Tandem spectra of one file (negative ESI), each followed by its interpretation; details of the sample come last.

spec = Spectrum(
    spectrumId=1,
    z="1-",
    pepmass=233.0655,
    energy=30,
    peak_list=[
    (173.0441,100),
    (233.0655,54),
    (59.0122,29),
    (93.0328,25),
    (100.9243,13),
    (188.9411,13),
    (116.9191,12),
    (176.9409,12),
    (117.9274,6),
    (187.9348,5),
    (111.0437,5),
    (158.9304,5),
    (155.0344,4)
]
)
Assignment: The ion is C9H13O7-. Likely class: Organooxygen compounds. Retention 543 s.
Peak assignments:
233.0655 C9H13O7- precursor
173.0441 C7H9O5- (loss of C2H4O2)
155.0344 C7H7O4- (loss of C2H6O3)
111.0437 C6H7O2-
93.0328 C6H5O-
59.0122 C2H3O2-

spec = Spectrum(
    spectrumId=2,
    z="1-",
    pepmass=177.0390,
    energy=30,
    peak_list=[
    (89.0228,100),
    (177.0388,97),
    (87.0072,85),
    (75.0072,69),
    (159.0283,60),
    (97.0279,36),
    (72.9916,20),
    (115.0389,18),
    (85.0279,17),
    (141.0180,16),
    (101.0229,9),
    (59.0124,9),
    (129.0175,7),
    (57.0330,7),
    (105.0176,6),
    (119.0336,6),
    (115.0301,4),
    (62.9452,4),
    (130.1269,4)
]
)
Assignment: The ion is C6H9O6-. Retention 540 s.
Peak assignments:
177.0388 C6H9O6- precursor
159.0283 C6H7O5- (loss of H2O)
141.0180 C6H5O4- (loss of 2 H2O)
129.0175 C5H5O4- (loss of CH4O2)
119.0336 C4H7O4- (loss of C2H2O2)
115.0389 C5H7O3- (loss of CH2O3)
105.0176 C3H5O4- (loss of C3H4O2)
101.0229 C4H5O3- (loss of C2H4O3)
97.0279 C5H5O2- (loss of CH4O4)
89.0228 C3H5O3- (loss of C3H4O3)
87.0072 C3H3O3- (loss of C3H6O3)
85.0279 C4H5O2- (loss of C2H4O4)
75.0072 C2H3O3-
72.9916 C2HO3-
59.0124 C2H3O2-
57.0330 C3H5O-

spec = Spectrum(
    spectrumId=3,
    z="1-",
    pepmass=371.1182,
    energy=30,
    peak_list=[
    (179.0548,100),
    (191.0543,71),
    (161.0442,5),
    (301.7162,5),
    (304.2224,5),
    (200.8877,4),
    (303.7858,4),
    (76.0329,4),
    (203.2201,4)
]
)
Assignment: The ion is C13H23O12-. Retention 538 s.
Peak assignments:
191.0543 C7H11O6-
179.0548 C6H11O6-
161.0442 C6H9O5-

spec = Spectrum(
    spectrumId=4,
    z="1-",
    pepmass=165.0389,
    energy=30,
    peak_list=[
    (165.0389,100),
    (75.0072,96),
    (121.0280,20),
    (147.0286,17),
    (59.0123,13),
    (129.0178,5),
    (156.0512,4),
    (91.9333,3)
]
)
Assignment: The ion is C5H9O6-. Retention 541 s.
Peak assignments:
165.0389 C5H9O6- precursor
147.0286 C5H7O5- (loss of H2O)
129.0178 C5H5O4- (loss of 2 H2O)
75.0072 C2H3O3- (loss of C3H6O3)
59.0123 C2H3O2-

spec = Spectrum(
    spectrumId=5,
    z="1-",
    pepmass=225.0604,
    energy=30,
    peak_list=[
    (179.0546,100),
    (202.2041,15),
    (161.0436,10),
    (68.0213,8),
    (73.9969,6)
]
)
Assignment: The ion is C7H13O8-. Retention 540 s.
Peak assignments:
179.0546 C6H11O6- (loss of CH2O2)
161.0436 C6H9O5- (loss of CH2O2 + H2O)

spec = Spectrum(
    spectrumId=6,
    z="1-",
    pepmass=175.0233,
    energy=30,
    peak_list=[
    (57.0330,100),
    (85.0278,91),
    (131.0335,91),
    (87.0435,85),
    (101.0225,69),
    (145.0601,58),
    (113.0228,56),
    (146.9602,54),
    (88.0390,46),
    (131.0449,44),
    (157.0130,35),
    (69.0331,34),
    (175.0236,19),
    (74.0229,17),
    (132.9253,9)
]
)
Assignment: The ion is C6H7O6-. May be an in-source fragment. Retention 541 s.
Peak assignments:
175.0236 C6H7O6- precursor
157.0130 C6H5O5- (loss of H2O)
131.0335 C5H7O4- (loss of CO2)
113.0228 C5H5O3- (loss of CH2O3)
101.0225 C4H5O3- (loss of C2H2O3)
87.0435 C4H7O2- (loss of C2O4)
85.0278 C4H5O2- (loss of C2H2O4)
69.0331 C4H5O-
57.0330 C3H5O-

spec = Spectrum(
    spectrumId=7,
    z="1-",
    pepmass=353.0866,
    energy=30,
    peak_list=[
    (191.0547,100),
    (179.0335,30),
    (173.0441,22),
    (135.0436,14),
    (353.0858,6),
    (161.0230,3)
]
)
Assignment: Chlorogenic Acid, C16H18O9, [M-H]-, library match (level 2). SMILES O=C(C=Cc1ccc(O)c(O)c1)OC1CC(O)(C(=O)O)CC(O)C1O The spectrum does not separate it from Cryptochlorogenic acid (O=C(C=Cc1ccc(O)c(O)c1)OC1C(O)CC(O)(C(=O)O)CC1O). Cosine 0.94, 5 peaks. Retention 545 s.
Peak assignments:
353.0858 C16H17O9- precursor
191.0547 C7H11O6-
179.0335 C9H7O4-
173.0441 C7H9O5-
161.0230 C9H5O3-
135.0436 C8H7O2-

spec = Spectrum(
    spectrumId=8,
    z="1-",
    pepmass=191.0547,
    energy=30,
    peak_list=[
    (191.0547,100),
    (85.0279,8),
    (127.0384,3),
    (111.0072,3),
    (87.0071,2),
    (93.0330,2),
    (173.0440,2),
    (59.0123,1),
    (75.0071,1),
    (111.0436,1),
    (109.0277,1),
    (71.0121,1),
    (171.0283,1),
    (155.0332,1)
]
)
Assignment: [M-H]-, C7H12O6, O=C(O)C1(O)CC(O)C(O)C(O)C1, Quinic acid [level 2]. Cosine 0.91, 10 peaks. May be an in-source fragment of scan 3. Retention 539 s.
Peak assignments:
191.0547 C7H11O6- precursor
173.0440 C7H9O5- (loss of H2O)
127.0384 C6H7O3- (loss of CH2O2 + H2O)
111.0436 C6H7O2- (loss of CH4O4)
109.0277 C6H5O2- (loss of CH6O4)
93.0330 C6H5O- (loss of CH6O5)
87.0071 C3H3O3-
85.0279 C4H5O2-
71.0121 C3H3O2-
59.0123 C2H3O2- acetate or sugar cross-ring ion

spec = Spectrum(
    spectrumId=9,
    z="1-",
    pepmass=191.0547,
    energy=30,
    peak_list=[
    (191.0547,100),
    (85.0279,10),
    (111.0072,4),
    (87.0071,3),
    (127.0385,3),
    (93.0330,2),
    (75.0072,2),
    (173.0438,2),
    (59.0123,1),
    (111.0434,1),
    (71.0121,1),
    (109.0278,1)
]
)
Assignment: [M-H]-, C7H12O6, O=C(O)C1(O)CC(O)C(O)C(O)C1, Quinic acid [level 2]. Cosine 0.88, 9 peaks. May be an in-source fragment of scan 3. Retention 536 s.
Peak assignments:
191.0547 C7H11O6- precursor
173.0438 C7H9O5- (loss of H2O)
127.0385 C6H7O3- (loss of CH2O2 + H2O)
111.0434 C6H7O2- (loss of CH4O4)
109.0278 C6H5O2- (loss of CH6O4)
93.0330 C6H5O- (loss of CH6O5)
87.0071 C3H3O3-
85.0279 C4H5O2-
71.0121 C3H3O2-
59.0123 C2H3O2- acetate or sugar cross-ring ion

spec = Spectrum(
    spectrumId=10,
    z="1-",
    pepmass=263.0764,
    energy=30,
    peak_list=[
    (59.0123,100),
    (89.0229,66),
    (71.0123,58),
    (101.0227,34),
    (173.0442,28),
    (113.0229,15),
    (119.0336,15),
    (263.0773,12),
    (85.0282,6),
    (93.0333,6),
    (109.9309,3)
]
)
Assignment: The ion is C10H15O8-. Retention 542 s.
Peak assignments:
263.0773 C10H15O8- precursor
173.0442 C7H9O5- (loss of C3H6O3)
119.0336 C4H7O4-
113.0229 C5H5O3-
101.0227 C4H5O3-
93.0333 C6H5O-
89.0229 C3H5O3-
85.0282 C4H5O2-
71.0123 C3H3O2-
59.0123 C2H3O2-

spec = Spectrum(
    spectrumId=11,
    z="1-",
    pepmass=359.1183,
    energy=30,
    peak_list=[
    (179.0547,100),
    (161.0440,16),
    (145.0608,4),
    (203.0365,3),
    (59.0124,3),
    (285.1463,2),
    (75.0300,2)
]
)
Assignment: The ion is C12H23O12-. Retention 536 s.
Peak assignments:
179.0547 C6H11O6-
161.0440 C6H9O5-

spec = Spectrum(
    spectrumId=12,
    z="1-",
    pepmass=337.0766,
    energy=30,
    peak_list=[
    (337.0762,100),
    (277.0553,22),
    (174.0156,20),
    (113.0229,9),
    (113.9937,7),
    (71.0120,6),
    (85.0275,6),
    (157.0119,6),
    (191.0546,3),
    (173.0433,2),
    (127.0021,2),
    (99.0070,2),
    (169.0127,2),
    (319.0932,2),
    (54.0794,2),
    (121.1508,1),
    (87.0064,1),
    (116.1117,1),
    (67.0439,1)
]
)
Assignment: Formula C12H18O11, ion [M-H]-. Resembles ascorbyl glucoside (O=C1OC(C(O)CO)C(O)=C1OC1OC(CO)C(O)C(O)C1O) but not peak for peak; possibly an isomer. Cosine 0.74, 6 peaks. Retention 538 s.
Peak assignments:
337.0762 C12H17O11- precursor
277.0553 C10H13O9- (loss of C2H4O2)
157.0119 C6H5O5-
113.0229 C5H5O3-
99.0070 C4H3O3-
71.0120 C3H3O2-

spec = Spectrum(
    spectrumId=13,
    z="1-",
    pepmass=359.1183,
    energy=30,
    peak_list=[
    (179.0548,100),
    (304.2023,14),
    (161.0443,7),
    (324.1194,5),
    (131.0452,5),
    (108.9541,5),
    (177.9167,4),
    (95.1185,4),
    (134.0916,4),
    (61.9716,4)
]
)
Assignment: The ion is C12H23O12-. This ion alone may not settle the call. Retention 540 s.
Peak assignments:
179.0548 C6H11O6-
161.0443 C6H9O5-

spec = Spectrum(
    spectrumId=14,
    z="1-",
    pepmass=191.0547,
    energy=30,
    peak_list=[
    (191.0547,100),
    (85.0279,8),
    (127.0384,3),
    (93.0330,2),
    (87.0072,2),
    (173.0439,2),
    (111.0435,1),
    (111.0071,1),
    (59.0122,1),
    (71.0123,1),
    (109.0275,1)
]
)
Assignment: Level 2: Quinic acid | C7H12O6 | [M-H]- | O=C(O)C1(O)CC(O)C(O)C(O)C1. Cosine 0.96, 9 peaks. Retention 542 s.
Peak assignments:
191.0547 C7H11O6- precursor
173.0439 C7H9O5- (loss of H2O)
127.0384 C6H7O3- (loss of CH2O2 + H2O)
111.0435 C6H7O2- (loss of CH4O4)
109.0275 C6H5O2- (loss of CH6O4)
93.0330 C6H5O- (loss of CH6O5)
87.0072 C3H3O3-
85.0279 C4H5O2-
71.0123 C3H3O2-
59.0122 C2H3O2- acetate or sugar cross-ring ion

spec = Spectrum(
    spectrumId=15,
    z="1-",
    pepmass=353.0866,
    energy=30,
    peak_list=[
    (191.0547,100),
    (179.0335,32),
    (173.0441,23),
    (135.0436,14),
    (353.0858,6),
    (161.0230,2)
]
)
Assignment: Level 2: Chlorogenic Acid | C16H18O9 | [M-H]- | O=C(C=Cc1ccc(O)c(O)c1)OC1CC(O)(C(=O)O)CC(O)C1O The spectrum does not separate it from Cryptochlorogenic acid (O=C(C=Cc1ccc(O)c(O)c1)OC1C(O)CC(O)(C(=O)O)CC1O). Class: Organic oxygen compounds > Organooxygen compounds. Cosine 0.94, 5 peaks. Retention 541 s.
Peak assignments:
353.0858 C16H17O9- precursor
191.0547 C7H11O6-
179.0335 C9H7O4-
173.0441 C7H9O5-
161.0230 C9H5O3-
135.0436 C8H7O2-

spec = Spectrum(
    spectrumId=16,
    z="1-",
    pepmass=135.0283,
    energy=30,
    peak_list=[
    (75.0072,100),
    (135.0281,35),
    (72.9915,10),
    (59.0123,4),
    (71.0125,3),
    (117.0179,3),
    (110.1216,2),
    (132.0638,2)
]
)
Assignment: [M-H]- of Threonic acid (C4H8O5); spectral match. O=C(O)C(O)C(O)CO. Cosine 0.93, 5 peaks. Retention 544 s.
Peak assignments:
135.0281 C4H7O5- precursor
117.0179 C4H5O4- (loss of H2O)
75.0072 C2H3O3- (loss of C2H4O2)
72.9915 C2HO3- (loss of C2H6O2)
71.0125 C3H3O2- (loss of CH2O2 + H2O)
59.0123 C2H3O2- acetate or sugar cross-ring ion

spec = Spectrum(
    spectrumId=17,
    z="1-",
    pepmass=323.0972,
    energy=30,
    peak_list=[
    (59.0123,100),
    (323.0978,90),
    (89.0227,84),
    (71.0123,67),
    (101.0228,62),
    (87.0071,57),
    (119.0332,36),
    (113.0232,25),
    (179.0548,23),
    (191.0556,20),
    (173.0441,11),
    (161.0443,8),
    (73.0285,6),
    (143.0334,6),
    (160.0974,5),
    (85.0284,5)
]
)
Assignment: The ion is C12H19O10-. Retention 542 s.
Peak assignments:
323.0978 C12H19O10- precursor
191.0556 C7H11O6-
179.0548 C6H11O6-
173.0441 C7H9O5-
161.0443 C6H9O5-
143.0334 C6H7O4-
119.0332 C4H7O4-
113.0232 C5H5O3-
101.0228 C4H5O3-
89.0227 C3H5O3-
87.0071 C3H3O3-
85.0284 C4H5O2-
73.0285 C3H5O2-
71.0123 C3H3O2-
59.0123 C2H3O2-

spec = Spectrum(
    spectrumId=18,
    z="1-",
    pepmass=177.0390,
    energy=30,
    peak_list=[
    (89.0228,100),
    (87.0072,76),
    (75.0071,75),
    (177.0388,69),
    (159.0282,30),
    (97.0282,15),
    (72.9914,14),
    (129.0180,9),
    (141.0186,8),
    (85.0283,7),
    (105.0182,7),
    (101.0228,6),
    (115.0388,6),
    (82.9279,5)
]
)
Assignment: The ion is C6H9O6-. Retention 536 s.
Peak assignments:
177.0388 C6H9O6- precursor
159.0282 C6H7O5- (loss of H2O)
141.0186 C6H5O4- (loss of 2 H2O)
129.0180 C5H5O4- (loss of CH4O2)
115.0388 C5H7O3- (loss of CH2O3)
105.0182 C3H5O4- (loss of C3H4O2)
101.0228 C4H5O3- (loss of C2H4O3)
97.0282 C5H5O2- (loss of CH4O4)
89.0228 C3H5O3- (loss of C3H4O3)
87.0072 C3H3O3- (loss of C3H6O3)
85.0283 C4H5O2- (loss of C2H4O4)
75.0071 C2H3O3-
72.9914 C2HO3-

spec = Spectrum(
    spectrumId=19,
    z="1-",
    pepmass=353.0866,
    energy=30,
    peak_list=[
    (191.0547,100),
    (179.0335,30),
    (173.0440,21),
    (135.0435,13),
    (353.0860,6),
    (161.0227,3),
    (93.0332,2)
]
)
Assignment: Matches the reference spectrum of Chlorogenic Acid. Formula C16H18O9, ion [M-H]-, structure C(=O)(C=Cc1ccc(O)c(O)c1)OC1CC(O)(C(=O)O)CC(O)C1O. The spectrum does not separate it from Cryptochlorogenic acid (O=C(C=Cc1ccc(O)c(O)c1)OC1C(O)CC(O)(C(=O)O)CC1O). Class: Organic oxygen compounds > Organooxygen compounds. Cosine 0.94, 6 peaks. Retention 538 s.
Peak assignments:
353.0860 C16H17O9- precursor
191.0547 C7H11O6-
179.0335 C9H7O4-
173.0440 C7H9O5-
161.0227 C9H5O3-
135.0435 C8H7O2-

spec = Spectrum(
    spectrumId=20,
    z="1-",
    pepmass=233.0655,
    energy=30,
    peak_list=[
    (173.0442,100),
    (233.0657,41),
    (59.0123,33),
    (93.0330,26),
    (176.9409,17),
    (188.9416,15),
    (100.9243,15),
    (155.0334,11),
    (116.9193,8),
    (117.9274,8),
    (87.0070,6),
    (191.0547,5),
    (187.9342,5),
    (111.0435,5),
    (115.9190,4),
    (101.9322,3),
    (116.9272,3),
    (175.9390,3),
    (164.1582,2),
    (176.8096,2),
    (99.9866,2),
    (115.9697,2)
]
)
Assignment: The ion is C9H13O7-. Likely class: Organooxygen compounds. Retention 539 s.
Peak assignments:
233.0657 C9H13O7- precursor
191.0547 C7H11O6- (loss of C2H2O)
173.0442 C7H9O5- (loss of C2H4O2)
155.0334 C7H7O4- (loss of C2H6O3)
111.0435 C6H7O2-
93.0330 C6H5O-
87.0070 C3H3O3-
59.0123 C2H3O2-

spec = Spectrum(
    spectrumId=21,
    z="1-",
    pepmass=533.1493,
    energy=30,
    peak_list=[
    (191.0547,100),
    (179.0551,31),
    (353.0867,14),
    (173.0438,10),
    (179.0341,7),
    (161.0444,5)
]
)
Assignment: C22H29O15-; most likely C22H30O15 as [M-H]-. No structure assigned. Retention 537 s.
Peak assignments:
353.0867 C16H17O9-
191.0547 C7H11O6-
179.0551 C6H11O6-
179.0341 C9H7O4-
173.0438 C7H9O5-
161.0444 C6H9O5-

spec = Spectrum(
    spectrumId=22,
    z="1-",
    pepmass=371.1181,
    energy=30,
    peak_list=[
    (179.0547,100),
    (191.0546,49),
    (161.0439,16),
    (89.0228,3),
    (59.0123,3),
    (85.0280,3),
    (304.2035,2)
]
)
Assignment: The ion is C13H23O12-. Retention 541 s.
Peak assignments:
191.0546 C7H11O6-
179.0547 C6H11O6-
161.0439 C6H9O5-

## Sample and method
Sample origin: Homo sapiens
Acquired on: Thermo Q Exactive Plus Orbitrap
Sample: method: HILIC, negative mode; material: jejunum lumen supernatant; time: time point 13; factor: Time point 13
Project: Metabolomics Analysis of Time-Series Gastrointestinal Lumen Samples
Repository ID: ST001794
